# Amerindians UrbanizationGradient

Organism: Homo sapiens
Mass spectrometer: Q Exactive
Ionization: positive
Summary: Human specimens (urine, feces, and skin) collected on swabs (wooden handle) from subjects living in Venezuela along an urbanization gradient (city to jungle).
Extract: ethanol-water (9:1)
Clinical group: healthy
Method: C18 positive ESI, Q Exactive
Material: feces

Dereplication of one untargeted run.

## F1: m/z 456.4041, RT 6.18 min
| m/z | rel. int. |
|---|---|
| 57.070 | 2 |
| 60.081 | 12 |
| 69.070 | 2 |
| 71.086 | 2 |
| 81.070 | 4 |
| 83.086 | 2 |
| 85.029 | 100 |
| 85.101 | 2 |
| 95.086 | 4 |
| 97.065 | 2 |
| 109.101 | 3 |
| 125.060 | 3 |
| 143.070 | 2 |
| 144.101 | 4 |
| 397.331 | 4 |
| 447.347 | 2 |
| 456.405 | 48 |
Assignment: Lipid: CAR 20:0 (C27H53NO4, [M+H]+). Branching and the place of the chain on the backbone are not determined.
Annotated peaks: 60.081 C3H10N+ | 85.029 C4H5O2+ | 95.086 C7H11+ | 397.331 C24H45O4+ | 456.405 C27H54NO4+ precursor

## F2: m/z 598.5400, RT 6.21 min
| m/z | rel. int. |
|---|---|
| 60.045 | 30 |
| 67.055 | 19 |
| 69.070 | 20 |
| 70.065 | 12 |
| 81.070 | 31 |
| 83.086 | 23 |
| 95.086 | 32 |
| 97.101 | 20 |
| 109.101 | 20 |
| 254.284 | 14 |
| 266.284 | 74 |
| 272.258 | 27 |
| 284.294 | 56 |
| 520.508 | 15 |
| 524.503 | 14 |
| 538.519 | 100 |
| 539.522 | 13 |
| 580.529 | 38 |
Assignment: The ion is C36H72NO5+. Estimated probability 0.99.
Annotated peaks: 60.045 C2H6NO+ | 67.055 C5H7+ | 69.070 C5H9+ | 70.065 C4H8N+ | 81.070 C6H9+ | 83.086 C6H11+ | 95.086 C7H11+ | 97.101 C7H13+ | 109.101 C8H13+ | 254.284 C17H36N+ | 266.284 C18H36N+ | 272.258 C16H34NO2+ | 284.294 C18H38NO+ | 520.508 C34H66NO2+ | 524.503 C33H66NO3+ | 538.519 C34H68NO3+ | 580.529 C36H70NO4+

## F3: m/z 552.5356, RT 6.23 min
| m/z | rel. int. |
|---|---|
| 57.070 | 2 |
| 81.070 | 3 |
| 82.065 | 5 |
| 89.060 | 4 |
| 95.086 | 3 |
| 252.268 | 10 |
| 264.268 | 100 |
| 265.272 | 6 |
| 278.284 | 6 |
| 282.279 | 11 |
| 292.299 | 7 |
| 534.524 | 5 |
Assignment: Cer 18:1;O2/17:0, C35H69NO3, [M+H]+; ceramide by its class-specific fragments.
Annotated peaks: 82.065 C5H8N+ | 252.268 C17H34N+ | 264.268 C18H34N+ | 278.284 C19H36N+ | 282.279 C18H36NO+ | 292.299 C20H38N+ | 534.524 C35H68NO2+

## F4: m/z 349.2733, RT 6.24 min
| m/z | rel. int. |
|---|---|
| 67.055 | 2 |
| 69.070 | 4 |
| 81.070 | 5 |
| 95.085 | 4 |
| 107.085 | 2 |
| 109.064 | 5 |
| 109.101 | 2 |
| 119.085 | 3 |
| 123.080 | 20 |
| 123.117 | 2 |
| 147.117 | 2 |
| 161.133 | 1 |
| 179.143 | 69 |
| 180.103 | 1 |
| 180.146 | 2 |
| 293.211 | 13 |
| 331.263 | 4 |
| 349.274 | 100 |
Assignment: The ion is C22H37O3+. Estimated probability 0.99.
Annotated peaks: 69.070 C5H9+ | 81.070 C6H9+ | 95.085 C7H11+ | 109.064 C7H9O+ | 119.085 C9H11+ | 123.080 C8H11O+ | 179.143 C12H19O+ | 293.211 C18H29O3+ | 331.263 C22H35O2+ | 349.274 C22H37O3+ precursor

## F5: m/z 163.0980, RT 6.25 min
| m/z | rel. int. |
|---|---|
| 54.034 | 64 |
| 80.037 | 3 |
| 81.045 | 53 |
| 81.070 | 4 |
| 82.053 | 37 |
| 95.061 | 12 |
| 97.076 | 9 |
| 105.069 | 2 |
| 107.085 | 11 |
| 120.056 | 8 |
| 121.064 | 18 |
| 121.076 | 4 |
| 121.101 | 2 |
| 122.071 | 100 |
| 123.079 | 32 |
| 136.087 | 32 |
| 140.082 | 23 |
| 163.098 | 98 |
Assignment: The ion is C8H11N4+. Estimated probability 1.00.
Annotated peaks: 54.034 C3H4N+ | 81.045 C4H5N2+ | 81.070 C6H9+ | 95.061 C5H7N2+ | 97.076 C5H9N2+ | 120.056 C6H6N3+ | 121.064 C6H7N3+• | 122.071 C6H8N3+ | 123.079 C6H9N3+• | 136.087 C7H10N3+ | 163.098 C8H11N4+ precursor

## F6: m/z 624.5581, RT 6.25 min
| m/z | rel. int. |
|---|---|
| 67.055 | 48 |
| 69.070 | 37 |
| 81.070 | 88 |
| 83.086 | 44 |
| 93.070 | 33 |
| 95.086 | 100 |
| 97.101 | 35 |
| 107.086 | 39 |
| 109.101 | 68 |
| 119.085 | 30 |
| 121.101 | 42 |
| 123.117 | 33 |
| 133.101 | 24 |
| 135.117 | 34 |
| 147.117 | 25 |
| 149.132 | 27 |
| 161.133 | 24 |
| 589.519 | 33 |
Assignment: The ion is C38H74NO5+. Estimated probability 0.96.
Annotated peaks: 67.055 C5H7+ | 69.070 C5H9+ | 81.070 C6H9+ | 83.086 C6H11+ | 93.070 C7H9+ | 95.086 C7H11+ | 97.101 C7H13+ | 107.086 C8H11+ | 109.101 C8H13+ | 119.085 C9H11+ | 123.117 C9H15+ | 147.117 C11H15+ | 149.132 C11H17+ | 161.133 C12H17+ | 589.519 C38H69O4+

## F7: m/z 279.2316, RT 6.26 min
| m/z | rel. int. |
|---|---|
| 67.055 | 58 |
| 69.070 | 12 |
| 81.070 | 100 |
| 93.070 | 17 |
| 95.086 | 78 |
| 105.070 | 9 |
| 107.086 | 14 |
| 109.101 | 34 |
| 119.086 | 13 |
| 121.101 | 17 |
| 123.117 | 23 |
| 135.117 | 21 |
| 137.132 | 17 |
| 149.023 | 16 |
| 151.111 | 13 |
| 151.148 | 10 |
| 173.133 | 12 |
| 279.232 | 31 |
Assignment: The ion is C18H31O2+. Estimated probability 1.00.
Annotated peaks: 67.055 C5H7+ | 69.070 C5H9+ | 81.070 C6H9+ | 93.070 C7H9+ | 95.086 C7H11+ | 105.070 C8H9+ | 107.086 C8H11+ | 109.101 C8H13+ | 119.086 C9H11+ | 123.117 C9H15+ | 137.132 C10H17+ | 151.111 C10H15O+ | 151.148 C11H19+ | 279.232 C18H31O2+ precursor

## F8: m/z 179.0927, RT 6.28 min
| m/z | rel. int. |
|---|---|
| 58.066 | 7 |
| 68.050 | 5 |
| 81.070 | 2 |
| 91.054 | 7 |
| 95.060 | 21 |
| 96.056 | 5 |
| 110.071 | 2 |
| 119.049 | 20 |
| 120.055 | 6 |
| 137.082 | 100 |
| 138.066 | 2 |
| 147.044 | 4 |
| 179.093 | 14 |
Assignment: The ion is C8H11N4O+. Estimated probability 0.99.
Annotated peaks: 58.066 C3H8N+ | 68.050 C4H6N+ | 95.060 C5H7N2+ | 96.056 C4H6N3+ | 137.082 C6H9N4+ | 179.093 C8H11N4O+ precursor

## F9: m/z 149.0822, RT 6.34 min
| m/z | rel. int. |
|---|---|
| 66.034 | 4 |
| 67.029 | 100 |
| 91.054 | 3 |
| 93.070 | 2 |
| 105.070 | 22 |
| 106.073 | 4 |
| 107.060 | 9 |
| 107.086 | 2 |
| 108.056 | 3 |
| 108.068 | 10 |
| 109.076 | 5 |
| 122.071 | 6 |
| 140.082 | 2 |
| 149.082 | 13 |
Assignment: The ion is C7H9N4+. Estimated probability 1.00.
Annotated peaks: 67.029 C3H3N2+ | 107.060 C6H7N2+ | 108.068 C6H8N2+• | 109.076 C6H9N2+ | 122.071 C6H8N3+ | 149.082 C7H9N4+ precursor

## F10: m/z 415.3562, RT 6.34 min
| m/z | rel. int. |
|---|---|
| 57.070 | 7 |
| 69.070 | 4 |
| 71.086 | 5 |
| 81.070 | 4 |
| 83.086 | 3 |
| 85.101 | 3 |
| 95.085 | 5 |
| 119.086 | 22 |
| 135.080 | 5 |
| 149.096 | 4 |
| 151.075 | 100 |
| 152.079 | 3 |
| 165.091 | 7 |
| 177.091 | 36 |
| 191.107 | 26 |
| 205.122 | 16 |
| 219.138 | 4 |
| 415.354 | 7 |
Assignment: The ion is C28H47O2+. Estimated probability 0.99.
Annotated peaks: 57.070 C4H9+ | 69.070 C5H9+ | 71.086 C5H11+ | 81.070 C6H9+ | 95.085 C7H11+ | 119.086 C9H11+ | 135.080 C9H11O+ | 151.075 C9H11O2+ | 165.091 C10H13O2+ | 177.091 C11H13O2+ | 191.107 C12H15O2+ | 205.122 C13H17O2+ | 219.138 C14H19O2+ | 415.354 C28H47O2+ precursor

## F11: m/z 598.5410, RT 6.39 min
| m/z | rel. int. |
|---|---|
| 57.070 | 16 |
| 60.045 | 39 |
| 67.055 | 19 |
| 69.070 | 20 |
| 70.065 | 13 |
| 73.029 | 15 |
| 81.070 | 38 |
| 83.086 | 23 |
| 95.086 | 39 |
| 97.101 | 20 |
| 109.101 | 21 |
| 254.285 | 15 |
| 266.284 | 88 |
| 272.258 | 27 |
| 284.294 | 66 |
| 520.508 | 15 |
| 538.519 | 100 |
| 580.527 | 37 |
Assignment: The ion is C36H72NO5+. Estimated probability 0.99.
Annotated peaks: 57.070 C4H9+ | 60.045 C2H6NO+ | 67.055 C5H7+ | 69.070 C5H9+ | 70.065 C4H8N+ | 73.029 C3H5O2+ | 81.070 C6H9+ | 83.086 C6H11+ | 95.086 C7H11+ | 97.101 C7H13+ | 109.101 C8H13+ | 254.285 C17H36N+ | 266.284 C18H36N+ | 272.258 C16H34NO2+ | 284.294 C18H38NO+ | 520.508 C34H66NO2+ | 538.519 C34H68NO3+ | 580.527 C36H70NO4+

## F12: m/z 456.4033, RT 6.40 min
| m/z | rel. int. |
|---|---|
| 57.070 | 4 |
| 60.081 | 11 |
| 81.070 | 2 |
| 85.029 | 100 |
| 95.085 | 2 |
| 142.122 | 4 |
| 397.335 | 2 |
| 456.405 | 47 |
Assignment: acylcarnitine; CAR 20:0; C27H53NO4; [M+H]+.
Annotated peaks: 60.081 C3H10N+ | 85.029 C4H5O2+ | 456.405 C27H54NO4+ precursor

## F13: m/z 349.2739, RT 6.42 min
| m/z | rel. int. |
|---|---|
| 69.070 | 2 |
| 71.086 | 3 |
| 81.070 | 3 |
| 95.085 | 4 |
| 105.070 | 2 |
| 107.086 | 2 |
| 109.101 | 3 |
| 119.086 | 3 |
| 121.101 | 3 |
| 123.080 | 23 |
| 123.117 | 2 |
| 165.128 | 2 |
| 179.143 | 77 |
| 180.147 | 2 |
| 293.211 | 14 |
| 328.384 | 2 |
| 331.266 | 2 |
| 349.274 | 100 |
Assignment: The ion is C22H37O3+. Estimated probability 0.99.
Annotated peaks: 81.070 C6H9+ | 95.085 C7H11+ | 109.101 C8H13+ | 119.086 C9H11+ | 123.080 C8H11O+ | 179.143 C12H19O+ | 293.211 C18H29O3+ | 349.274 C22H37O3+ precursor

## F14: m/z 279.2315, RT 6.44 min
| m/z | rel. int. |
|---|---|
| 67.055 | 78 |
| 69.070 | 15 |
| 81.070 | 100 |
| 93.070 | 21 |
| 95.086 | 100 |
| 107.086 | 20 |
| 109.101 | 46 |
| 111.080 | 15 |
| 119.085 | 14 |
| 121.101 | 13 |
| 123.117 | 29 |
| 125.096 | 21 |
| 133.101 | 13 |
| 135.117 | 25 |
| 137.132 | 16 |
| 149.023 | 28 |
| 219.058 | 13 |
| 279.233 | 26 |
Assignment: The ion is C18H31O2+. Estimated probability 1.00.
Annotated peaks: 67.055 C5H7+ | 69.070 C5H9+ | 81.070 C6H9+ | 93.070 C7H9+ | 95.086 C7H11+ | 107.086 C8H11+ | 109.101 C8H13+ | 111.080 C7H11O+ | 119.085 C9H11+ | 123.117 C9H15+ | 125.096 C8H13O+ | 137.132 C10H17+ | 279.233 C18H31O2+ precursor

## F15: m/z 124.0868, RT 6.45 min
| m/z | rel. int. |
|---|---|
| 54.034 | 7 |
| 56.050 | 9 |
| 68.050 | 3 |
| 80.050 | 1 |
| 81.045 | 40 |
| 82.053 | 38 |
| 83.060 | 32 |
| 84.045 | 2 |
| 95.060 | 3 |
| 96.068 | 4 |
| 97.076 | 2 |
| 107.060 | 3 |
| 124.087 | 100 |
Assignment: The ion is C6H10N3+. Estimated probability 1.00.
Annotated peaks: 54.034 C3H4N+ | 56.050 C3H6N+ | 68.050 C4H6N+ | 81.045 C4H5N2+ | 83.060 C4H7N2+ | 95.060 C5H7N2+ | 97.076 C5H9N2+ | 107.060 C6H7N2+ | 124.087 C6H10N3+ precursor

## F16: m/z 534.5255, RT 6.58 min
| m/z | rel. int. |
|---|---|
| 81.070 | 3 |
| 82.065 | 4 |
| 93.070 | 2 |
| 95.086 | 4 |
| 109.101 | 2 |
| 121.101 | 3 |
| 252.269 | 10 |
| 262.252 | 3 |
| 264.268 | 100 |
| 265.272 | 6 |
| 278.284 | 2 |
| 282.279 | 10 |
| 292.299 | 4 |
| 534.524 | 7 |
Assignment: Fragments are those of a ceramide. Mass fits Cer 18:1;O2/17:0, C35H69NO3, as [M+H-H2O]+.
Annotated peaks: 82.065 C5H8N+ | 252.269 C17H34N+ | 264.268 C18H34N+ | 282.279 C18H36NO+ | 534.524 C35H68NO2+ precursor

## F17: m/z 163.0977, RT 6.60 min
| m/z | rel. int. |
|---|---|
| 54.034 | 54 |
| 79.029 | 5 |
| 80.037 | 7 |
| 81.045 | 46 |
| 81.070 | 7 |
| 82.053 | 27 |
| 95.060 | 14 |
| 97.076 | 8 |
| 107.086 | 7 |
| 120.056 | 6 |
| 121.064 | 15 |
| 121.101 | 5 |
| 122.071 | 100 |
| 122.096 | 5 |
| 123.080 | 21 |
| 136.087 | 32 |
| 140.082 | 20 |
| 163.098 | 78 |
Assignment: The ion is C8H11N4+. Estimated probability 1.00.
Annotated peaks: 54.034 C3H4N+ | 79.029 C4H3N2+ | 81.045 C4H5N2+ | 81.070 C6H9+ | 95.060 C5H7N2+ | 97.076 C5H9N2+ | 120.056 C6H6N3+ | 121.064 C6H7N3+• | 122.071 C6H8N3+ | 123.080 C6H9N3+• | 136.087 C7H10N3+ | 163.098 C8H11N4+ precursor

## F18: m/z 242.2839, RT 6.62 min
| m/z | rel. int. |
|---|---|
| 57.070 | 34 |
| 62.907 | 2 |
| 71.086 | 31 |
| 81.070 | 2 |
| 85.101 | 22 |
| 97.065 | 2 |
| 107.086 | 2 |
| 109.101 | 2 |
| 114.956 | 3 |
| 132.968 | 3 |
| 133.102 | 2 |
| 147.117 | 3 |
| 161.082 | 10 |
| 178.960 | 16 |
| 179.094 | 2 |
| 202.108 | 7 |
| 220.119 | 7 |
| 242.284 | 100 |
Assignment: The ion is C16H36N+. Class: Organonitrogen compounds. Estimated probability 1.00.
Annotated peaks: 57.070 C4H9+ | 71.086 C5H11+ | 85.101 C6H13+ | 242.284 C16H36N+ precursor

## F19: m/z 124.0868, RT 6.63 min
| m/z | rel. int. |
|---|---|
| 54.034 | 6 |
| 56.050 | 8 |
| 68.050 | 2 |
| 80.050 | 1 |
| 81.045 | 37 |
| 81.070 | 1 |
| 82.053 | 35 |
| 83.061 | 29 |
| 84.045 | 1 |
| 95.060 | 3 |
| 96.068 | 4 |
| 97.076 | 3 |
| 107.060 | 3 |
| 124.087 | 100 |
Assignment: The ion is C6H10N3+. Estimated probability 1.00.
Annotated peaks: 54.034 C3H4N+ | 56.050 C3H6N+ | 68.050 C4H6N+ | 81.045 C4H5N2+ | 83.061 C4H7N2+ | 95.060 C5H7N2+ | 97.076 C5H9N2+ | 107.060 C6H7N2+ | 124.087 C6H10N3+ precursor

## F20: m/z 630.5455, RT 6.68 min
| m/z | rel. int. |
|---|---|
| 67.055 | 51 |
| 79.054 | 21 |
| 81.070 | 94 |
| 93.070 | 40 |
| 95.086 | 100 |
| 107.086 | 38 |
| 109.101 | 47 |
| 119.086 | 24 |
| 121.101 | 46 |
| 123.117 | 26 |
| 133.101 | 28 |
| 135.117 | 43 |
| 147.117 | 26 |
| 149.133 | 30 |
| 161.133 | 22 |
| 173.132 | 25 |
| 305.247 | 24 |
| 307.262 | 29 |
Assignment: Level 4: C40H68O4 | [M+NH4]+.
Annotated peaks: 67.055 C5H7+ | 79.054 C6H7+ | 81.070 C6H9+ | 93.070 C7H9+ | 95.086 C7H11+ | 107.086 C8H11+ | 109.101 C8H13+ | 119.086 C9H11+ | 123.117 C9H15+ | 147.117 C11H15+ | 149.133 C11H17+ | 161.133 C12H17+ | 173.132 C13H17+ | 305.247 C20H33O2+ | 307.262 C20H35O2+

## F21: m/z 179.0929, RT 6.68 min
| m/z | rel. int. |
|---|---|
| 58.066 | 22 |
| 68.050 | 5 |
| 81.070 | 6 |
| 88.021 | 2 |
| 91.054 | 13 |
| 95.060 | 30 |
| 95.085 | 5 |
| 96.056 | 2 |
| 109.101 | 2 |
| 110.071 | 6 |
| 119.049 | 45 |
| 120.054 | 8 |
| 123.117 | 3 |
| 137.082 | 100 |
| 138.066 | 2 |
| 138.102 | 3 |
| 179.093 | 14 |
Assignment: The ion is C8H11N4O+. Estimated probability 0.99.
Annotated peaks: 58.066 C3H8N+ | 68.050 C4H6N+ | 81.070 C6H9+ | 95.060 C5H7N2+ | 110.071 C5H8N3+ | 137.082 C6H9N4+ | 179.093 C8H11N4O+ precursor

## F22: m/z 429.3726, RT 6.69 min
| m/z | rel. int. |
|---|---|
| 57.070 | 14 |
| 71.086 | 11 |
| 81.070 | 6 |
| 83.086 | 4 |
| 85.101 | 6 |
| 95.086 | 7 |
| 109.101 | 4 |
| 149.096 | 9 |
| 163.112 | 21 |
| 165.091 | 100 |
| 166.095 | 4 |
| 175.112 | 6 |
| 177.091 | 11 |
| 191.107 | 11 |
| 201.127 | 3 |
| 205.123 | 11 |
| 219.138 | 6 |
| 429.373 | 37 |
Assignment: The ion is C29H49O2+. Class: Prenol lipids. Estimated probability 0.99.
Annotated peaks: 57.070 C4H9+ | 71.086 C5H11+ | 81.070 C6H9+ | 85.101 C6H13+ | 95.086 C7H11+ | 149.096 C10H13O+ | 163.112 C11H15O+ | 165.091 C10H13O2+ | 175.112 C12H15O+ | 177.091 C11H13O2+ | 191.107 C12H15O2+ | 205.123 C13H17O2+ | 219.138 C14H19O2+ | 429.373 C29H49O2+ precursor

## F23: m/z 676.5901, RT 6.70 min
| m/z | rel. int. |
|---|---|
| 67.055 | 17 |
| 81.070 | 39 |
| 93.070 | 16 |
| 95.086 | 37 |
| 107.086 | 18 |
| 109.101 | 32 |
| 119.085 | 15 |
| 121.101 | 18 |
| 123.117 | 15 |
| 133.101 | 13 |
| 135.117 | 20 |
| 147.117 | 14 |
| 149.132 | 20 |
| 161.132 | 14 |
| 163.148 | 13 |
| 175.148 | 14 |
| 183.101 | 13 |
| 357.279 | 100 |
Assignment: Ion C42H78NO5+, likely [M+NH4]+ of C42H74O5; structure open. Estimated probability 0.91.
Ranked candidates for C42H74O5 [M+NH4]+: CCCCCCCCCCCCCCCCCC(=O)OC1CCC2(C)C(C1)CC(O)C1C2CCC2(C)C(C(C)CCC(=O)O)CCC12 (in silico) (0.07) | CCCCCCCCCCCCCCCCCC(=O)OC1CCC2(C)C(CCC3C2CC(O)C2(C)C(C(C)CCC(=O)O)CCC32)C1 (0.04) | CCCCCCCCCCCCCCCC(=O)OC1CCC2(C)C(CCC3C2CC(O)C2(C)C(C(C)CCC(=O)OCC)CCC32)C1 (in silico) (0.03) | none of these (0.86)
Annotated peaks: 67.055 C5H7+ | 81.070 C6H9+ | 93.070 C7H9+ | 95.086 C7H11+ | 107.086 C8H11+ | 109.101 C8H13+ | 119.085 C9H11+ | 123.117 C9H15+ | 147.117 C11H15+ | 149.132 C11H17+ | 161.132 C12H17+ | 163.148 C12H19+ | 175.148 C13H19+ | 183.101 C10H15O3+ | 357.279 C24H37O2+

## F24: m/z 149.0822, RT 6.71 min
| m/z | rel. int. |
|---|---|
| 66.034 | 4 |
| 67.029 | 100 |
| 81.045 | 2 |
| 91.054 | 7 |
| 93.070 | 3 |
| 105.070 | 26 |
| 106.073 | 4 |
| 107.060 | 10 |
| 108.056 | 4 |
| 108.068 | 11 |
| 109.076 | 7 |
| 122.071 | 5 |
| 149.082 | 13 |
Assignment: The ion is C7H9N4+. Estimated probability 1.00.
Annotated peaks: 66.034 C4H4N+ | 67.029 C3H3N2+ | 107.060 C6H7N2+ | 108.056 C5H6N3+ | 108.068 C6H8N2+• | 109.076 C6H9N2+ | 122.071 C6H8N3+ | 149.082 C7H9N4+ precursor

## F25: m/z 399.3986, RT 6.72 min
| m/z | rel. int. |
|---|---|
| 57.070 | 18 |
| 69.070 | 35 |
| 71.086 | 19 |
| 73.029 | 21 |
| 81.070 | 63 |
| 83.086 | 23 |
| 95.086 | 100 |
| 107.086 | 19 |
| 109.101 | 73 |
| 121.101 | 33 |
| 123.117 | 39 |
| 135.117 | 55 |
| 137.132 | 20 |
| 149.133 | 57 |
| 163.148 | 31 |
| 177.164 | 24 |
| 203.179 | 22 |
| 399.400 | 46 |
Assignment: The ion is C29H51+. Estimated probability 0.92.
Annotated peaks: 57.070 C4H9+ | 69.070 C5H9+ | 71.086 C5H11+ | 81.070 C6H9+ | 83.086 C6H11+ | 95.086 C7H11+ | 107.086 C8H11+ | 109.101 C8H13+ | 123.117 C9H15+ | 137.132 C10H17+ | 149.133 C11H17+ | 163.148 C12H19+ | 177.164 C13H21+ | 203.179 C15H23+ | 399.400 C29H51+ precursor

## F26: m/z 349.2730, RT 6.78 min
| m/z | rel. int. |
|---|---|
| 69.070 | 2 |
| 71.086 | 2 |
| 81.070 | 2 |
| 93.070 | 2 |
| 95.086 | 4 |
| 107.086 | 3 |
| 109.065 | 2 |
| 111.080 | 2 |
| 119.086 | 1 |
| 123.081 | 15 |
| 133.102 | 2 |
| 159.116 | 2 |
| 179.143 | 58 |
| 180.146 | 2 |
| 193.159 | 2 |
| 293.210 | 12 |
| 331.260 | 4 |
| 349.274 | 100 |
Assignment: The ion is C22H37O3+. Estimated probability 1.00.
Annotated peaks: 95.086 C7H11+ | 107.086 C8H11+ | 109.065 C7H9O+ | 123.081 C8H11O+ | 179.143 C12H19O+ | 293.210 C18H29O3+ | 349.274 C22H37O3+ precursor

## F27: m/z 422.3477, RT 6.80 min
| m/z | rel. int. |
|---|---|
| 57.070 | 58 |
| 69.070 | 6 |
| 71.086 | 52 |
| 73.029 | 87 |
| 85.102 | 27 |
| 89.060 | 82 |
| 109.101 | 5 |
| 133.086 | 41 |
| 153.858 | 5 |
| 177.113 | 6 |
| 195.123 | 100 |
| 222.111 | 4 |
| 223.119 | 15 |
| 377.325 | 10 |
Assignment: Ion C22H48NO6+, likely [M+NH4]+ of C22H44O6; structure open. Estimated probability 0.94.
Ranked candidates for C22H44O6 [M+NH4]+: CCCCCCCCCCCCCOCCOCCOCCOCCOC=O (in silico) (0.20) | none of these (0.80)
Annotated peaks: 57.070 C4H9+ | 69.070 C5H9+ | 71.086 C5H11+ | 73.029 C3H5O2+ | 85.102 C6H13+ | 109.101 C8H13+ | 195.123 C8H19O5+ | 223.119 C9H19O6+ | 377.325 C21H45O5+

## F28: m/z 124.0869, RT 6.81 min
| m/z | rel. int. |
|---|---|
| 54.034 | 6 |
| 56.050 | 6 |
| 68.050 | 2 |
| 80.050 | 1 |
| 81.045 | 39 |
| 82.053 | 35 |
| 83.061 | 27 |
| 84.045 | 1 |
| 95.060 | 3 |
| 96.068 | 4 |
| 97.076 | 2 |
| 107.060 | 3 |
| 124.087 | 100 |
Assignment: The ion is C6H10N3+. Estimated probability 1.00.
Annotated peaks: 54.034 C3H4N+ | 56.050 C3H6N+ | 68.050 C4H6N+ | 81.045 C4H5N2+ | 83.061 C4H7N2+ | 95.060 C5H7N2+ | 97.076 C5H9N2+ | 107.060 C6H7N2+ | 124.087 C6H10N3+ precursor

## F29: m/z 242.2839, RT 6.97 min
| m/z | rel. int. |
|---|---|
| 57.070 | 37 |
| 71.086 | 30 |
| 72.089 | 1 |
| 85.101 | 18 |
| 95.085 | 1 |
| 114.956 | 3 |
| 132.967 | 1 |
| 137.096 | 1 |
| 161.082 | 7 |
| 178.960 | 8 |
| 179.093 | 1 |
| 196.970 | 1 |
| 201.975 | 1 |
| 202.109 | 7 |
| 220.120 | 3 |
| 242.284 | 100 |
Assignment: The ion is C16H36N+. Possibly formed in the source. Estimated probability 1.00.
Annotated peaks: 57.070 C4H9+ | 71.086 C5H11+ | 85.101 C6H13+ | 242.284 C16H36N+ precursor
